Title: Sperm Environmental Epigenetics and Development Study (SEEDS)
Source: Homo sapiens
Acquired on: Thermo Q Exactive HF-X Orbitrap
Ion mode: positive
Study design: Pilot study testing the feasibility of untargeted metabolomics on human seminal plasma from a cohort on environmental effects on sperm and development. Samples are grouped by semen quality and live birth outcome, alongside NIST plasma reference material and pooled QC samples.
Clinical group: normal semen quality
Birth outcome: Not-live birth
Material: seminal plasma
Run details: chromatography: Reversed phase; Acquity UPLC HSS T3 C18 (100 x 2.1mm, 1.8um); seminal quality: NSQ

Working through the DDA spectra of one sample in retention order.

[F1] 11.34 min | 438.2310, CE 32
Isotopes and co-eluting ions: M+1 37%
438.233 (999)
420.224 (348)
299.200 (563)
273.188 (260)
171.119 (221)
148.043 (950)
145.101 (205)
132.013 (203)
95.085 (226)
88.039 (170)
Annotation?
Composition C23H36NO5S+; not identified further.
Peak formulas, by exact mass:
- 88.039 = C3H6NO2+
- 95.085 = C7H11+
- 145.101 = C11H13+
- 148.043 = C5H10NO2S+
- 273.188 = C15H29O2S+
- 299.200 = C20H27O2+
- 438.233 = C23H36NO5S+ precursor

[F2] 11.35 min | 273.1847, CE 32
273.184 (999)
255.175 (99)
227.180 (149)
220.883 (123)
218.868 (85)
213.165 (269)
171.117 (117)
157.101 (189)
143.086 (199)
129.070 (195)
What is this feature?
Composition C18H25O2+; not identified further. May be an in-source fragment.
Peak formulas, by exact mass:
- 129.070 = C10H9+
- 143.086 = C11H11+
- 157.101 = C12H13+
- 171.117 = C13H15+
- 213.165 = C16H21+
- 227.180 = C17H23+
- 255.175 = C18H23O+
- 273.184 = C18H25O2+ precursor

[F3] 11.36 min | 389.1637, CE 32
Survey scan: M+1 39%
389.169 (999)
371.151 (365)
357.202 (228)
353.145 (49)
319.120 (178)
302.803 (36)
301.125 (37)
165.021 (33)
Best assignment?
No confident match or formula.

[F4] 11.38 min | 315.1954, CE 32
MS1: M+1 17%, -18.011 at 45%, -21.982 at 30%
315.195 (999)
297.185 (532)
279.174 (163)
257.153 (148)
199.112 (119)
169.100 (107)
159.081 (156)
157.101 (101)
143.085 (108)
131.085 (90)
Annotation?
Composition C20H27O3+; not identified further.
Peak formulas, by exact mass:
- 131.085 = C10H11+
- 143.085 = C11H11+
- 157.101 = C12H13+
- 159.081 = C11H11O+
- 199.112 = C14H15O+
- 257.153 = C17H21O2+
- 279.174 = C20H23O+
- 297.185 = C20H25O2+
- 315.195 = C20H27O3+ precursor

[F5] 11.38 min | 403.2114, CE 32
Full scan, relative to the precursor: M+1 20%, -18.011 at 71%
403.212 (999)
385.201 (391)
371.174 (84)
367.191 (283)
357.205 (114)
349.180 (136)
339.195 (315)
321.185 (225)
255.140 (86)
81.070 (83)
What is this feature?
Composition C23H31O6+; not identified further.
Peak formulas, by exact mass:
- 81.070 = C6H9+
- 321.185 = C22H25O2+
- 339.195 = C22H27O3+
- 349.180 = C23H25O3+
- 367.191 = C23H27O4+
- 385.201 = C23H29O5+
- 403.212 = C23H31O6+ precursor

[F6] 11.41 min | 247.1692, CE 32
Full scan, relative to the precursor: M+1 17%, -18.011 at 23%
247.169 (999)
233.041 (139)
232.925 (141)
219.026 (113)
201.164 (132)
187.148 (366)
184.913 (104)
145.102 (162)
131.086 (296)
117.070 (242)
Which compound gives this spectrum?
Composition C16H23O2+; not identified further.
Peak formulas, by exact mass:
- 117.070 = C9H9+
- 131.086 = C10H11+
- 145.102 = C11H13+
- 187.148 = C14H19+
- 201.164 = C15H21+
- 247.169 = C16H23O2+ precursor

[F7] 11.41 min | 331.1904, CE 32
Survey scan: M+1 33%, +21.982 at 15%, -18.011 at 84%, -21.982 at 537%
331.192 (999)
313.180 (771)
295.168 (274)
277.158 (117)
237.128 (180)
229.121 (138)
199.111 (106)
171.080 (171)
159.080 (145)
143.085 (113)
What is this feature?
Composition C20H27O4+; not identified further.
Peak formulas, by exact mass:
- 143.085 = C11H11+
- 159.080 = C11H11O+
- 171.080 = C12H11O+
- 199.111 = C14H15O+
- 237.128 = C17H17O+
- 313.180 = C20H25O3+
- 331.192 = C20H27O4+ precursor

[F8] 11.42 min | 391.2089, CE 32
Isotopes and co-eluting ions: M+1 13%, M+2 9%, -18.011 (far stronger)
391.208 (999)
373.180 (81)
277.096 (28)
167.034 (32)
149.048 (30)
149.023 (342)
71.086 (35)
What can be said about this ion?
Likely formula C20H32O6 ([M+Na]+, ion C20H32NaO6+).
Peak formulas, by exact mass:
- 71.086 = C5H11+
- 149.023 = C8H5O3+
- 167.034 = C8H7O4+
- 391.208 = C20H32NaO6+ precursor
Ranked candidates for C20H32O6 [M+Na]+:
- 0.46 Rhomotoxin, CC1(O)CC23CC(O)C4(O)C(C5OC5C4(C)C)C(C)(O)C2CCC1C3O
- 0.54 other

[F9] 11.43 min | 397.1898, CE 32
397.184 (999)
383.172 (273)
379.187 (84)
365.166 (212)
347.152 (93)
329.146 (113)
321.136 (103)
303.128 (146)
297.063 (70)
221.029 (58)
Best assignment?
Not annotated.

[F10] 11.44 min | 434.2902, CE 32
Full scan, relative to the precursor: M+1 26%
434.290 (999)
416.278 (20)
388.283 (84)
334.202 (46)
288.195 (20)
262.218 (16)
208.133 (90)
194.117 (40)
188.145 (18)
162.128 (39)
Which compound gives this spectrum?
Composition C25H40NO5+; not identified further.
Peak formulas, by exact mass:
- 162.128 = C11H16N+
- 194.117 = C11H16NO2+
- 208.133 = C12H18NO2+
- 262.218 = C17H28NO+
- 288.195 = C18H26NO2+
- 334.202 = C19H28NO4+
- 434.290 = C25H40NO5+ precursor

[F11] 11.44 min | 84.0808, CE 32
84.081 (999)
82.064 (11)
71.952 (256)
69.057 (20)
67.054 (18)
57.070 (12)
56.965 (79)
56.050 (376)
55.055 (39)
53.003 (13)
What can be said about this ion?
Composition C5H10N+; not identified further.
Peak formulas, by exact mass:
- 55.055 = C4H7+
- 56.050 = C3H6N+
- 67.054 = C5H7+
- 84.081 = C5H10N+ precursor
Ranked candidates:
- 0.18 Prolinol, OCC1CCCN1 as [M+H-H2O]+
- 0.10 piperidin-3-ol, OC1CCCNC1 as [M+H-H2O]+
- 0.05 Tetrahydropyridine, C1=CNCCC1 as [M+H]+
- 0.67 other

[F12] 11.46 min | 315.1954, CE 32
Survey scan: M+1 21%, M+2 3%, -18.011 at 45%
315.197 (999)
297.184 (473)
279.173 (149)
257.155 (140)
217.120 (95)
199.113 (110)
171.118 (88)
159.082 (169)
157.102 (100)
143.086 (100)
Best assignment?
Composition C20H27O3+; not identified further.
Peak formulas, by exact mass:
- 143.086 = C11H11+
- 157.102 = C12H13+
- 257.155 = C17H21O2+
- 297.184 = C20H25O2+
- 315.197 = C20H27O3+ precursor
Ranked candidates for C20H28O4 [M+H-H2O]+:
- 0.15 PGB3 (LMFA03010141), CCC=CCC(O)C=CC1=C(CC=CCCCC(=O)O)C(=O)CC1
- 0.85 other

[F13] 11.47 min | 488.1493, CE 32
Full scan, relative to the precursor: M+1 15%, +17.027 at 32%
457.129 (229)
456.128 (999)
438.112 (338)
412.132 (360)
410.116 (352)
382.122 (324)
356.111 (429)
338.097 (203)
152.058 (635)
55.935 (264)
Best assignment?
Unknown.

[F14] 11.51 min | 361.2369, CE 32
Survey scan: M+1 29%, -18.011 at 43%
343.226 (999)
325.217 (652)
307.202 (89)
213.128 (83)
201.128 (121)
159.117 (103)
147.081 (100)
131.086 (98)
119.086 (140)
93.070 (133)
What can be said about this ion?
Composition C22H33O4+; not identified further.
Peak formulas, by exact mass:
- 93.070 = C7H9+
- 119.086 = C9H11+
- 131.086 = C10H11+
- 147.081 = C10H11O+
- 159.117 = C12H15+
- 201.128 = C14H17O+
- 213.128 = C15H17O+
- 325.217 = C22H29O2+
- 343.226 = C22H31O3+

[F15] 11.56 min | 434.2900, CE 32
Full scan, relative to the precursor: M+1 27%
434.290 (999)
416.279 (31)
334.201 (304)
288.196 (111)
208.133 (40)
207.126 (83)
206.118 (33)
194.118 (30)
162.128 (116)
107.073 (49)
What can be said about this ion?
Composition C25H40NO5+; not identified further.
Peak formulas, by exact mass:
- 107.073 = C7H9N+•
- 162.128 = C11H16N+
- 194.118 = C11H16NO2+
- 206.118 = C12H16NO2+
- 207.126 = C12H17NO2+•
- 208.133 = C12H18NO2+
- 288.196 = C18H26NO2+
- 334.201 = C19H28NO4+
- 416.279 = C25H38NO4+
- 434.290 = C25H40NO5+ precursor

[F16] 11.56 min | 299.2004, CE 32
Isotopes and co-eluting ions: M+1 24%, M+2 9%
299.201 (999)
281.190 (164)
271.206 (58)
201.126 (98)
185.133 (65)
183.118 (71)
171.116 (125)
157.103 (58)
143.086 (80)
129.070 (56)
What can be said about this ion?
Composition C20H27O2+; not identified further.
Peak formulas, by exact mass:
- 129.070 = C10H9+
- 143.086 = C11H11+
- 171.116 = C13H15+
- 183.118 = C14H15+
- 185.133 = C14H17+
- 271.206 = C19H27O+
- 281.190 = C20H25O+
- 299.201 = C20H27O2+ precursor
Ranked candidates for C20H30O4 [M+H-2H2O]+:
- 0.12 Prostaglandin J2, CCCCCC(O)C=CC1C(=O)C=CC1CC=CCCCC(=O)O
- 0.88 other

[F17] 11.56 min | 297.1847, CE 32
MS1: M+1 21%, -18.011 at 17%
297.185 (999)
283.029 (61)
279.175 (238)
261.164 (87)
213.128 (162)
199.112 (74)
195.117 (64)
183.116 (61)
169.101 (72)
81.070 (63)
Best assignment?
Composition C20H25O2+; not identified further.
Peak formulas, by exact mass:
- 81.070 = C6H9+
- 169.101 = C13H13+
- 195.117 = C15H15+
- 199.112 = C14H15O+
- 213.128 = C15H17O+
- 261.164 = C20H21+
- 279.175 = C20H23O+
- 297.185 = C20H25O2+ precursor

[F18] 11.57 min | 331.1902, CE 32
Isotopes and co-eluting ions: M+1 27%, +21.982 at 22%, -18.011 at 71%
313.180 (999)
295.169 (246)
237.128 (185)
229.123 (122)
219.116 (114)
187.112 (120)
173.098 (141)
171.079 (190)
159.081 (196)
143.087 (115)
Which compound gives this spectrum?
Composition C20H27O4+; not identified further.
Peak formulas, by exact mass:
- 159.081 = C11H11O+
- 187.112 = C13H15O+
- 219.116 = C17H15+
- 229.123 = C15H17O2+
- 237.128 = C17H17O+
- 295.169 = C20H23O2+
- 313.180 = C20H25O3+

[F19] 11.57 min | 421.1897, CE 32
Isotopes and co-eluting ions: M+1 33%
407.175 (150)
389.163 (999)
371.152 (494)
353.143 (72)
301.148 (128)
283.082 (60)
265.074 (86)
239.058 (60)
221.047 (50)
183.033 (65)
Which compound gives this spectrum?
Not annotated.

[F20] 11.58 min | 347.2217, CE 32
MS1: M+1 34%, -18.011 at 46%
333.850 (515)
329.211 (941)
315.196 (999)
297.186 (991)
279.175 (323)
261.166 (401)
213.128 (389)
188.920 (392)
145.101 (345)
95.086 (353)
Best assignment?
Composition C21H31O4+; not identified further.
Peak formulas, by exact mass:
- 95.086 = C7H11+
- 145.101 = C11H13+
- 213.128 = C15H17O+
- 279.175 = C20H23O+
- 297.186 = C20H25O2+
- 315.196 = C20H27O3+
- 329.211 = C21H29O3+

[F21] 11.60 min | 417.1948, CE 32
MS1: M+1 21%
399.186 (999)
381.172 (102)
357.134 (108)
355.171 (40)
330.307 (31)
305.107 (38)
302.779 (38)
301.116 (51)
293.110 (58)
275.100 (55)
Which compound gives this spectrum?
No annotation.

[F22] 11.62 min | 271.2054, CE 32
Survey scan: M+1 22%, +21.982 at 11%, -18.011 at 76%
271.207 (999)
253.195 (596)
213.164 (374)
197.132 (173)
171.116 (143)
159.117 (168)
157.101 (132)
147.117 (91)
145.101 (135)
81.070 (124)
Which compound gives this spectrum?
Composition C19H27O+; not identified further.
Peak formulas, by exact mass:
- 81.070 = C6H9+
- 145.101 = C11H13+
- 147.117 = C11H15+
- 157.101 = C12H13+
- 159.117 = C12H15+
- 171.116 = C13H15+
- 197.132 = C15H17+
- 213.164 = C16H21+
- 253.195 = C19H25+
- 271.207 = C19H27O+ precursor
Ranked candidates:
- 0.30 Dehydroepiandrosterone, CC12CCC3C(CC=C4CC(O)CCC43C)C1CCC2=O as [M+H-H2O]+
- 0.07 CC12CCCC=C1CCC1C2=CCC2(C)C(=O)CCC12 as [M+H]+
- 0.05 CC12CCC3C(C(O)C=C4CCCCC43C)C1CCC2=O as [M+H-H2O]+
- 0.04 CC12CCC3C(CC=C4CCCC(O)C43C)C1CCC2=O as [M+H-H2O]+
- 0.03 CC12CCC3C(CC=C4CCC(O)CC43C)C1CCC2=O as [M+H-H2O]+
- 0.51 other

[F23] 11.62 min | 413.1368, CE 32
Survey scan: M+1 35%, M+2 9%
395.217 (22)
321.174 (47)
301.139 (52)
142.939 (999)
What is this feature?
No confident match or formula.

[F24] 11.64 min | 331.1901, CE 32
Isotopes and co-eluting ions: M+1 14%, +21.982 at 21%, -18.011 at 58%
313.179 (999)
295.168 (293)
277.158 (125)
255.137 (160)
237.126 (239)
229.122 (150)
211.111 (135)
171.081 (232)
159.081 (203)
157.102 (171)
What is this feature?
Composition C20H27O4+; not identified further.
Peak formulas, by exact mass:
- 157.102 = C12H13+
- 159.081 = C11H11O+
- 171.081 = C12H11O+
- 229.122 = C15H17O2+
- 313.179 = C20H25O3+

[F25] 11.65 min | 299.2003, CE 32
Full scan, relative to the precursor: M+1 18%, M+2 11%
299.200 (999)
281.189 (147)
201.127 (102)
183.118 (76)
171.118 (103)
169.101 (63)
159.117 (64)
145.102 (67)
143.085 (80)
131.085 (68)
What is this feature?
Composition C20H27O2+; not identified further.
Peak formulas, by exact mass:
- 131.085 = C10H11+
- 143.085 = C11H11+
- 145.102 = C11H13+
- 159.117 = C12H15+
- 169.101 = C13H13+
- 171.118 = C13H15+
- 183.118 = C14H15+
- 201.127 = C14H17O+
- 281.189 = C20H25O+
- 299.200 = C20H27O2+ precursor
Ranked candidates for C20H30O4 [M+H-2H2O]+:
- 0.12 Prostaglandin J2, CCCCCC(O)C=CC1C(=O)C=CC1CC=CCCCC(=O)O
- 0.88 other

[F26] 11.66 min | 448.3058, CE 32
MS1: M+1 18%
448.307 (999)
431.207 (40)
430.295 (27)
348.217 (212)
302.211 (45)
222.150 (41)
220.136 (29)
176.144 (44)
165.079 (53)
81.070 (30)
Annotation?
Composition C26H42NO5+; not identified further.
Peak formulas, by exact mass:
- 81.070 = C6H9+
- 165.079 = C9H11NO2+•
- 176.144 = C12H18N+
- 302.211 = C19H28NO2+
- 348.217 = C20H30NO4+
- 430.295 = C26H40NO4+
- 448.307 = C26H42NO5+ precursor

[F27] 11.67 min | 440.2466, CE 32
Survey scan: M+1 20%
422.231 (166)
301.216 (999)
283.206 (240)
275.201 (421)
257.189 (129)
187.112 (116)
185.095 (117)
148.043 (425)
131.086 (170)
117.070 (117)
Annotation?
Composition C23H38NO5S+; not identified further.
Peak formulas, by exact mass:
- 117.070 = C9H9+
- 131.086 = C10H11+
- 148.043 = C5H10NO2S+
- 185.095 = C13H13O+
- 187.112 = C13H15O+
- 275.201 = C18H27O2+
- 283.206 = C20H27O+
- 301.216 = C20H29O2+

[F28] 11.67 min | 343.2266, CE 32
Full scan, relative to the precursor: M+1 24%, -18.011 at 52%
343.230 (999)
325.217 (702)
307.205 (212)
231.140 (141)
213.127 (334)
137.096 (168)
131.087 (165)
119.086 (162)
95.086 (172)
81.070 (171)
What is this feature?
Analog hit: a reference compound | CCCCC=CC=CC1=C(C=CCCCCC(=O)O)CCC1=O | [M+H]+ | delta +26.0157 | +C2H2. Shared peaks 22, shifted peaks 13. That gives C22H30O3 ([M+H]+). The scaffold is a hypothesis.
Peak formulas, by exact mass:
- 81.070 = C6H9+
- 95.086 = C7H11+
- 119.086 = C9H11+
- 213.127 = C15H17O+
- 307.205 = C22H27O+
- 325.217 = C22H29O2+
- 343.230 = C22H31O3+ precursor

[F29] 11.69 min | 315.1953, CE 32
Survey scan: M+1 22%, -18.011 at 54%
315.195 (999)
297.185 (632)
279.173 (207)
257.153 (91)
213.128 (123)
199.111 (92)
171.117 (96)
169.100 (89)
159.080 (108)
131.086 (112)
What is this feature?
Composition C20H27O3+; not identified further.
Peak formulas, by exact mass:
- 131.086 = C10H11+
- 159.080 = C11H11O+
- 171.117 = C13H15+
- 199.111 = C14H15O+
- 213.128 = C15H17O+
- 297.185 = C20H25O2+
- 315.195 = C20H27O3+ precursor

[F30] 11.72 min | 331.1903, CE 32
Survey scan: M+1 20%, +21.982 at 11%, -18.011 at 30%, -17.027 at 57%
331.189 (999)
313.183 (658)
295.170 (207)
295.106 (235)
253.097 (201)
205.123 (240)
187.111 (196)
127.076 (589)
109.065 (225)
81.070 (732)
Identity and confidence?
Composition C20H27O4+; not identified further.
Peak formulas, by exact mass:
- 81.070 = C6H9+
- 109.065 = C7H9O+
- 127.076 = C7H11O2+
- 205.123 = C13H17O2+
- 295.170 = C20H23O2+
- 331.189 = C20H27O4+ precursor

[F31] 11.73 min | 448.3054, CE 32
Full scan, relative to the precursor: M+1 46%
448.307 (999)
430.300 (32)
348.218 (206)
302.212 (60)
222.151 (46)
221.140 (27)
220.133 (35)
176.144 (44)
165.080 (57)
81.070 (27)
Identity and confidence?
Composition C26H42NO5+; not identified further.
Peak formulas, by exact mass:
- 81.070 = C6H9+
- 165.080 = C9H11NO2+•
- 176.144 = C12H18N+
- 220.133 = C13H18NO2+
- 302.212 = C19H28NO2+
- 348.218 = C20H30NO4+
- 448.307 = C26H42NO5+ precursor

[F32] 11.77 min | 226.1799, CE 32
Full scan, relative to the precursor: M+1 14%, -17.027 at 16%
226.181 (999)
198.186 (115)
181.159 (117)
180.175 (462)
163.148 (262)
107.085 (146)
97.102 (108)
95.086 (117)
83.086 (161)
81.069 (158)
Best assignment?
Composition C13H24NO2+; not identified further. May be an in-source fragment.
Peak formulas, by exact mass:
- 81.069 = C6H9+
- 83.086 = C6H11+
- 95.086 = C7H11+
- 97.102 = C7H13+
- 107.085 = C8H11+
- 163.148 = C12H19+
- 180.175 = C12H22N+
- 181.159 = C12H21O+
- 226.181 = C13H24NO2+ precursor

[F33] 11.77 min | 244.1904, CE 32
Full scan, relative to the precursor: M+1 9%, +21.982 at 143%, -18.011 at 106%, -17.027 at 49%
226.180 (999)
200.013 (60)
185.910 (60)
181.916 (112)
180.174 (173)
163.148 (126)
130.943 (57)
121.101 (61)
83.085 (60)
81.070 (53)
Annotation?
Likely formula C13H25NO3 ([M+H]+, ion C13H26NO3+).
Peak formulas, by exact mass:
- 81.070 = C6H9+
- 83.085 = C6H11+
- 121.101 = C9H13+
- 163.148 = C12H19+
- 180.174 = C12H22N+
- 226.180 = C13H24NO2+
Ranked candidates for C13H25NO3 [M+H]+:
- 0.21 13-amino-13-oxotridecanoic acid, NC(=O)CCCCCCCCCCCC(=O)O (in silico)
- 0.79 other

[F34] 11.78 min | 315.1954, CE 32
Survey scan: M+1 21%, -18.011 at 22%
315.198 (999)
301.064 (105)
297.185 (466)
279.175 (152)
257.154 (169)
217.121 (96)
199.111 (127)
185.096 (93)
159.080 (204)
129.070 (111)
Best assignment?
Unassigned.

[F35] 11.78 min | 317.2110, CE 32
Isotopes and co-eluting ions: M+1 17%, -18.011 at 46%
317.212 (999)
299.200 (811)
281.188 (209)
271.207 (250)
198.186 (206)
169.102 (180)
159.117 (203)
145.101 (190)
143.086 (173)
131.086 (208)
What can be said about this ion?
Composition C20H29O3+; not identified further.
Peak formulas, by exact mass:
- 131.086 = C10H11+
- 143.086 = C11H11+
- 145.101 = C11H13+
- 159.117 = C12H15+
- 169.102 = C13H13+
- 271.207 = C19H27O+
- 299.200 = C20H27O2+
- 317.212 = C20H29O3+ precursor

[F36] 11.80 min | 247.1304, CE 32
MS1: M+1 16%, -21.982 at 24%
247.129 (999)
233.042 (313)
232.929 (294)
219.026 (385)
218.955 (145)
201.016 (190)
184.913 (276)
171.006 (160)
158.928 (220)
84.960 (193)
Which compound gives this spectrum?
No confident match or formula.

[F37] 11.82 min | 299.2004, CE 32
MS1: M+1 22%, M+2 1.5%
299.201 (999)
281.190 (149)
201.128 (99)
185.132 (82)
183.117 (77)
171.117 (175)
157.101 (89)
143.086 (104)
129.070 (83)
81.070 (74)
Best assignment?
Composition C20H27O2+; not identified further.
Peak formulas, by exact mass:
- 81.070 = C6H9+
- 129.070 = C10H9+
- 143.086 = C11H11+
- 157.101 = C12H13+
- 171.117 = C13H15+
- 183.117 = C14H15+
- 185.132 = C14H17+
- 201.128 = C14H17O+
- 281.190 = C20H25O+
- 299.201 = C20H27O2+ precursor

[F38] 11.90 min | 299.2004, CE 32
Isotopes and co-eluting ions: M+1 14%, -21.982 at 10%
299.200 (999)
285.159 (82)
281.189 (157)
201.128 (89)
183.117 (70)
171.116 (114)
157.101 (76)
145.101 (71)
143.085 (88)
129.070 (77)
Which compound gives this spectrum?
Composition C20H27O2+; not identified further.
Peak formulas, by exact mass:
- 129.070 = C10H9+
- 143.085 = C11H11+
- 145.101 = C11H13+
- 157.101 = C12H13+
- 171.116 = C13H15+
- 183.117 = C14H15+
- 201.128 = C14H17O+
- 281.189 = C20H25O+
- 299.200 = C20H27O2+ precursor
